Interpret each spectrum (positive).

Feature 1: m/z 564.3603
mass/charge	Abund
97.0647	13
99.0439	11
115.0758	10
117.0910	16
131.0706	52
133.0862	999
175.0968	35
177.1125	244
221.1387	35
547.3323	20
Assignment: [M+NH4]+ of C24H50O13: dodecaethylene glycol, OCCOCCOCCOCCOCCOCCOCCOCCOCCOCCOCCOCCO. Class: Organooxygen compounds. tR 145 s.
Peak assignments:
- 131.0706 C6H11O3+
- 133.0862 C6H13O3+ from *CCOCCOCCO
- 177.1125 C8H17O4+ from *CCOCCOCCOCCO
Chance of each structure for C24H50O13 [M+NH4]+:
- 0.92 dodecaethylene glycol, OCCOCCOCCOCCOCCOCCOCCOCCOCCOCCOCCOCCO
- 0.08 something else

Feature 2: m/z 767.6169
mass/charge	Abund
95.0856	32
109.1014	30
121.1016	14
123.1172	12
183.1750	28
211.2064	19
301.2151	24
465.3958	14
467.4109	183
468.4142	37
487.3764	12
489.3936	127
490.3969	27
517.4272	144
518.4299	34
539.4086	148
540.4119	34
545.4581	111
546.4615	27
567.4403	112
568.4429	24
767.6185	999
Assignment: Likely formula C47H84O6 ([M+Na]+, ion C47H84NaO6+). Class: Glycerolipids. tR 1535 s.
Peak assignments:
- 95.0856 C7H11+
- 109.1014 C8H13+
- 121.1016 C9H13+
- 123.1172 C9H15+
- 183.1750 C12H23O+
- 211.2064 C14H27O+
- 301.2151 C18H30NaO2+
- 465.3958 C29H53O4+
- 467.4109 C29H55O4+
- 487.3764 C29H52NaO4+
- 517.4272 C33H57O4+
- 539.4086 C33H56NaO4+
- 545.4581 C35H61O4+
- 567.4403 C35H60NaO4+
- 767.6185 precursor

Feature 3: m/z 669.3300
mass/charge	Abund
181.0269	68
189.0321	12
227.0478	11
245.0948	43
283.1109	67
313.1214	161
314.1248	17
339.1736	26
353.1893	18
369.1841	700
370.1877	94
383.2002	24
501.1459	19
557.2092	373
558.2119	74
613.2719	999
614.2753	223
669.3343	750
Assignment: Ion C36H42FN8O4+; neutral C36H41FN8O4, RDBE 20; structure open. tR 529 s.
Peak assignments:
- 283.1109 C14H12FN6+
- 557.2092 C28H26FN8O4+ (C8H16 lost)
- 613.2719 C32H34FN8O4+ (C4H8 lost)
- 669.3343 precursor

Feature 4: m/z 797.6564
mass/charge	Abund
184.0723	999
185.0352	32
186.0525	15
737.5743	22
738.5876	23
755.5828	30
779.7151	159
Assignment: The ion is best explained as C46H90N2O6P+. tR 1291 s.

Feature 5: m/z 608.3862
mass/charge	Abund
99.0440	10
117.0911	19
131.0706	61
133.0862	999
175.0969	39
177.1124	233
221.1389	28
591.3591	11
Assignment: [M+NH4]+ of C26H54O14: HO-PEG13-OH, OCCOCCOCCOCCOCCOCCOCCOCCOCCOCCOCCOCCOCCO. Class: Organooxygen compounds. tR 146 s.
Peak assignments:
- 131.0706 C6H11O3+
- 133.0862 C6H13O3+ from *CCOCCOCCO
- 177.1124 C8H17O4+ from *CCOCCOCCOCCO
Chance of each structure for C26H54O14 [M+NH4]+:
- 0.93 HO-PEG13-OH, OCCOCCOCCOCCOCCOCCOCCOCCOCCOCCOCCOCCOCCO
- 0.07 something else

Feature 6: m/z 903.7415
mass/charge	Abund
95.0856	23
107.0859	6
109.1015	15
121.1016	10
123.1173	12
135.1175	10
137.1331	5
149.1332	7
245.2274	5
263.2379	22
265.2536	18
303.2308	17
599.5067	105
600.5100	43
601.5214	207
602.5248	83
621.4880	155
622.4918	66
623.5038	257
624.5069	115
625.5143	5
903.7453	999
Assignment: Likely formula C57H100O6 ([M+Na]+, ion C57H100NaO6+). Class: Glycerolipids. tR 1639 s.
Peak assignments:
- 95.0856 C7H11+
- 109.1015 C8H13+
- 123.1173 C9H15+
- 263.2379 C18H31O+
- 265.2536 C18H33O+
- 303.2308 C18H32NaO2+
- 599.5067 C39H67O4+
- 601.5214 C39H69O4+
- 903.7453 precursor

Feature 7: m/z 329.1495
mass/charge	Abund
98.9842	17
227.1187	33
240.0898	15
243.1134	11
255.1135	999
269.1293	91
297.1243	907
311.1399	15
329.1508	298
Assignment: Likely formula C18H20N2O4 ([M+H]+, ion C18H21N2O4+). tR 196 s.
Peak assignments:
- 255.1135 C15H15N2O2+ (C3H6O2 lost)
- 269.1293 C16H17N2O2+ (C2H4O2 lost)
- 297.1243 C17H17N2O3+ (CH4O lost)
- 329.1508 precursor
Chance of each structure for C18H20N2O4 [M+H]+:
- 0.07 C=CC1=C(C)C(=O)NC1=Cc1[nH]c(C=O)c(CCC(=O)OC)c1C
- 0.07 CCC1=C2CCc3c([nH]c(C=O)c3CCC(=O)OC)C=C2NC1=O
- 0.07 C=CC1=C(C)C(=Cc2[nH]c(C=O)c(CCC(=O)OC)c2C)NC1=O
- 0.79 something else

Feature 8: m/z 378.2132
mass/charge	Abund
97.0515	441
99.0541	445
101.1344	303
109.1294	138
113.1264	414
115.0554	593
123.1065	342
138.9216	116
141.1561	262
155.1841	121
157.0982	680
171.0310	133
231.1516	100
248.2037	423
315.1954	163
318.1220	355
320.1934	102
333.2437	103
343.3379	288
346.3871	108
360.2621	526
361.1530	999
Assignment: Unknown. tR 227 s.

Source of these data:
Species: Homo sapiens
Mass spectrometer: LTQ Velos ETD
Method: LC-MS/MS lipidomics, positive mode
Material: blood plasma
Study: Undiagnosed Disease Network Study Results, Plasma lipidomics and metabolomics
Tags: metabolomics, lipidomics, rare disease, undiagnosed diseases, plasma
